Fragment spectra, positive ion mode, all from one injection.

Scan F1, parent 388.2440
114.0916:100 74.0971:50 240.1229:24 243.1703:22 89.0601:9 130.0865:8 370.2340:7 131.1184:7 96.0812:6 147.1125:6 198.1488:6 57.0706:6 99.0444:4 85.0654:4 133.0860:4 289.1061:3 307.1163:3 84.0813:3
Tentative composition C18H34N3O6+. RT = 163 s

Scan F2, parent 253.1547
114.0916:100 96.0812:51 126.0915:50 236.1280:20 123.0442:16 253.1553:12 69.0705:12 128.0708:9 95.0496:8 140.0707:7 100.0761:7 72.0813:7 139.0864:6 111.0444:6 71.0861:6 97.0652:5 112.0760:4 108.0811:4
Composition C13H21N2O3+; not identified further. RT = 161 s

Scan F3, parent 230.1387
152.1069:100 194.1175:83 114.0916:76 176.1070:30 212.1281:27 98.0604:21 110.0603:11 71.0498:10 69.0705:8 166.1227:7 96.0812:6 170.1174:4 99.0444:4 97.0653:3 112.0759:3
C11H20NO4+; most likely C11H19NO4 as [M+H]+. No structure assigned. RT = 158 s

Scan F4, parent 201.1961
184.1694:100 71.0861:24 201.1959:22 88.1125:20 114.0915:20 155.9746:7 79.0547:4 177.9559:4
C11H25N2O+; most likely C11H24N2O as [M+H]+. No structure assigned. RT = 148 s.
Chance of each structure for C11H24N2O [M+H]+: 6-amino-N-(2-methylbutyl)hexanamide, CCC(C)CNC(=O)CCCCCN (0.23); 6-amino-N-(3-methylbutyl)hexanamide, CC(C)CCNC(=O)CCCCCN (0.08); something else (0.69)

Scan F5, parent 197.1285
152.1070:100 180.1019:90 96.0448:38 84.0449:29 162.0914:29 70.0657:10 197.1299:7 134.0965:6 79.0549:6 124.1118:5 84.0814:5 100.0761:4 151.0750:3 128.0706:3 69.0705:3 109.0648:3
Composition C10H17N2O2+; not identified further. RT = 146 s

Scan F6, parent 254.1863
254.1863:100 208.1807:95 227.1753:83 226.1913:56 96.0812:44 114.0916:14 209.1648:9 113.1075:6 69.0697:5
Composition C13H24N3O2+; not identified further. RT = 123 s

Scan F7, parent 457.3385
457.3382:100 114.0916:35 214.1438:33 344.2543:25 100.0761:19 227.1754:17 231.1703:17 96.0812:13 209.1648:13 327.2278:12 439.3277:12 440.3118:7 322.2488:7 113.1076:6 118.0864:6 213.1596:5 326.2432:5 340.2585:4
C23H45N4O5+; most likely C23H44N4O5 as [M+H]+. No structure assigned. RT = 155 s

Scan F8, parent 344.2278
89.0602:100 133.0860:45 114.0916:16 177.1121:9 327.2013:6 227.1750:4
[M+NH4]+ of C14H30O8: heptaethylene glycol, OCCOCCOCCOCCOCCOCCOCCO. Likely class: Organooxygen compounds. RT = 152 s.
Chance of each structure for C14H30O8 [M+NH4]+: heptaethylene glycol, OCCOCCOCCOCCOCCOCCOCCO (0.94); something else (0.06)

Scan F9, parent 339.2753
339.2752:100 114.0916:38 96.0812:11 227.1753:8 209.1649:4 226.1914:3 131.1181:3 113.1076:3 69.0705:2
Tentative composition C18H35N4O2+. RT = 140 s

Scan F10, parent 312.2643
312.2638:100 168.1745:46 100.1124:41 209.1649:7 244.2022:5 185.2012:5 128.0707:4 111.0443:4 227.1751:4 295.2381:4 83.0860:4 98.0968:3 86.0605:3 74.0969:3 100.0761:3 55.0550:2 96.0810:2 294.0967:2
Composition C17H34N3O2+; not identified further. RT = 128 s

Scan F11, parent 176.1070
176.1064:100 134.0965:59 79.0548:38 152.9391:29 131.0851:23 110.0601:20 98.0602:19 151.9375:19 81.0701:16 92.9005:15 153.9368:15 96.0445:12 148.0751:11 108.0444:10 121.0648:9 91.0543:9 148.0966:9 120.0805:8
Composition C11H14NO+; not identified further. RT = 178 s

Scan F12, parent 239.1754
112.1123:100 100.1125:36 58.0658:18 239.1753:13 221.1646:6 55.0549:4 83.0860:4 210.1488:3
Composition C13H23N2O2+; not identified further. RT = 145 s

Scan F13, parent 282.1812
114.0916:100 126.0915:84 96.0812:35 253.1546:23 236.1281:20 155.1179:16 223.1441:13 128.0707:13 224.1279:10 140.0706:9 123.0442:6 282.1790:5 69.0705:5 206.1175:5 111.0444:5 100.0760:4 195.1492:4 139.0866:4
Tentative composition C14H24N3O3+. RT = 162 s

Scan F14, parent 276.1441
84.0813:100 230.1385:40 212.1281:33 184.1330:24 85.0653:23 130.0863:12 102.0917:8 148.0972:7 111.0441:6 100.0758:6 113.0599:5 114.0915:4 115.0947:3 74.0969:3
C12H22NO6+; most likely C12H21NO6 as [M+H]+. No structure assigned. RT = 124 s

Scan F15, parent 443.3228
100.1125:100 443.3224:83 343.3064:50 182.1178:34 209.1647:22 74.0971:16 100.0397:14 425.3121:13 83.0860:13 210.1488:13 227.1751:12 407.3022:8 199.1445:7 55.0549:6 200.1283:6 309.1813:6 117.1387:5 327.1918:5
C22H43N4O5+; most likely C22H42N4O5 as [M+H]+. No structure assigned. Likely class: Fatty Acyls. RT = 151 s.
Chance of each structure for C22H42N4O5 [M+H]+: NCCCCCCNC(=O)CCCCC(=O)NCCCCCCNC(=O)CCC(=O)O (in silico) (0.15); something else (0.85)

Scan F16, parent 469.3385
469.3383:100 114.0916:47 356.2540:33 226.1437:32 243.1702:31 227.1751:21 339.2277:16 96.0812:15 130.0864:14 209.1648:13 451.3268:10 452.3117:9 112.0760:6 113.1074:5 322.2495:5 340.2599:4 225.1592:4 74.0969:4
Composition C24H45N4O5+; not identified further. RT = 153 s

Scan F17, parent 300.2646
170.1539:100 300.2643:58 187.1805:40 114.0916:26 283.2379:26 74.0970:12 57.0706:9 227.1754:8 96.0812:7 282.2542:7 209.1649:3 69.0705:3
C16H34N3O2+; most likely C16H33N3O2 as [M+H]+. No structure assigned. RT = 157 s

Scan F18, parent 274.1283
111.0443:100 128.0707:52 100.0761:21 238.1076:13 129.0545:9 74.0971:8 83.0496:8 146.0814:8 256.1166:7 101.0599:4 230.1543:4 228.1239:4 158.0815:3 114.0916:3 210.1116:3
C12H20NO6+; most likely C12H19NO6 as [M+H]+. No structure assigned. RT = 128 s

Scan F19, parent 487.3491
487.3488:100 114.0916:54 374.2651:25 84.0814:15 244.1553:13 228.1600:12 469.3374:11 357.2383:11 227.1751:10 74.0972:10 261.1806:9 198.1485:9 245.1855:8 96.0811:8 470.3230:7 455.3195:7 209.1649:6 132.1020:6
C24H47N4O6+; most likely C24H46N4O6 as [M+H]+. No structure assigned. RT = 159 s

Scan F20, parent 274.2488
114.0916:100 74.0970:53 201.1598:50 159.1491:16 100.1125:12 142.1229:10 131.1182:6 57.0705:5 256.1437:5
C14H32N3O2+ fits the precursor and fragments; [M+NH4]+ of C14H28N2O2. Structure not assigned. RT = 143 s

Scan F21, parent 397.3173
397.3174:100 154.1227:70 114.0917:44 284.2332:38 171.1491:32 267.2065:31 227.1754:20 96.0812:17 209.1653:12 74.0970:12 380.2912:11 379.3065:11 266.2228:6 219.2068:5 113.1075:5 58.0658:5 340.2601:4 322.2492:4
C21H41N4O3+; most likely C21H40N4O3 as [M+H]+. No structure assigned. RT = 154 s

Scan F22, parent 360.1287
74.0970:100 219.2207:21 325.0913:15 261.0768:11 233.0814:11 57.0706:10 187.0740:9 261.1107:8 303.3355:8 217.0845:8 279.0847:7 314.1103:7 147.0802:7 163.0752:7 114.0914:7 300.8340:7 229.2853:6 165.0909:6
Composition C15H22NO9+; not identified further. Another ion of the same compound would help confirm this. RT = 126 s

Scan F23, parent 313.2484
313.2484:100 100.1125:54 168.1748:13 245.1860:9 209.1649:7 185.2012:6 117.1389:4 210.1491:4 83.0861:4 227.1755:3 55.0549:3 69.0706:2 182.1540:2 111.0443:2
C17H33N2O3+; most likely C17H32N2O3 as [M+H]+. No structure assigned. Likely class: Fatty Acyls. RT = 158 s.
Chance of each structure for C17H32N2O3 [M+H]+: O=C(O)CCCCC(=O)NCCCCCCNC1CCCC1 (in silico) (0.17); something else (0.83)

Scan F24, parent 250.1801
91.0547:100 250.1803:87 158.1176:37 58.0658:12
C15H24NO2+; most likely C15H24NO2 as [M]+. No structure assigned. RT = 141 s.
Chance of each structure: C[N+](C)(CCCCCC(=O)O)Cc1ccccc1 as [M]+ (in silico) (0.21); 8-(benzylamino)octanoic acid, O=C(O)CCCCCCCNCc1ccccc1 as [M+H]+ (0.03); something else (0.76)

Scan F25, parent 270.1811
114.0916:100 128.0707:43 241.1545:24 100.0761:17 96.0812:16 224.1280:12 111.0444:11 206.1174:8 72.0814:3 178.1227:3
Composition C13H24N3O3+; not identified further. Another ion of the same compound would help confirm this. RT = 129 s

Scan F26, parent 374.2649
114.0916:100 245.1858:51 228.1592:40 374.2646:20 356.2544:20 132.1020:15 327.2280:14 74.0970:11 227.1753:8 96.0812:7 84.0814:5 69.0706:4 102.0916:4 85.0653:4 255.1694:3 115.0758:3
C18H36N3O5+; most likely C18H35N3O5 as [M+H]+. No structure assigned. RT = 123 s

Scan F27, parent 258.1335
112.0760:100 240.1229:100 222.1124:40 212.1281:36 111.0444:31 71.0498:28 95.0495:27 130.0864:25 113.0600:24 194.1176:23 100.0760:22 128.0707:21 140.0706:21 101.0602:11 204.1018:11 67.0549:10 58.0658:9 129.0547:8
Composition C12H20NO5+; not identified further. RT = 139 s

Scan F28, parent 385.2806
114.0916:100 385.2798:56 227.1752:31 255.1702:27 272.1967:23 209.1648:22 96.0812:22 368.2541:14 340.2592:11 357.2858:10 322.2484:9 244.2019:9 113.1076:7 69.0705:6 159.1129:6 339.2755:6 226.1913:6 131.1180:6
C19H37N4O4+; most likely C19H36N4O4 as [M+H]+. No structure assigned. Likely class: Carboxylic acids and derivatives. RT = 138 s

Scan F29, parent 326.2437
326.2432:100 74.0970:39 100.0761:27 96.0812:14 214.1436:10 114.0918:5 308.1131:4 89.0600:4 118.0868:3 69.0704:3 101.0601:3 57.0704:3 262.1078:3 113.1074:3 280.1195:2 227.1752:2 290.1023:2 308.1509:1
Composition C17H32N3O3+; not identified further. RT = 150 s

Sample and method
Source given for the study: environmental samples
Instrument: Q Exactive
Sample: method: LC-MS/MS positive mode, Q Exactive; setting: shipboard incubation experiment; material: seawater dissolved organic matter (PPL extract)
Dataset: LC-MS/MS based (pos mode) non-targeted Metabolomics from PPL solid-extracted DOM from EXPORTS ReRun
Tags: dom, EXPORTS, Marine Metabolomics
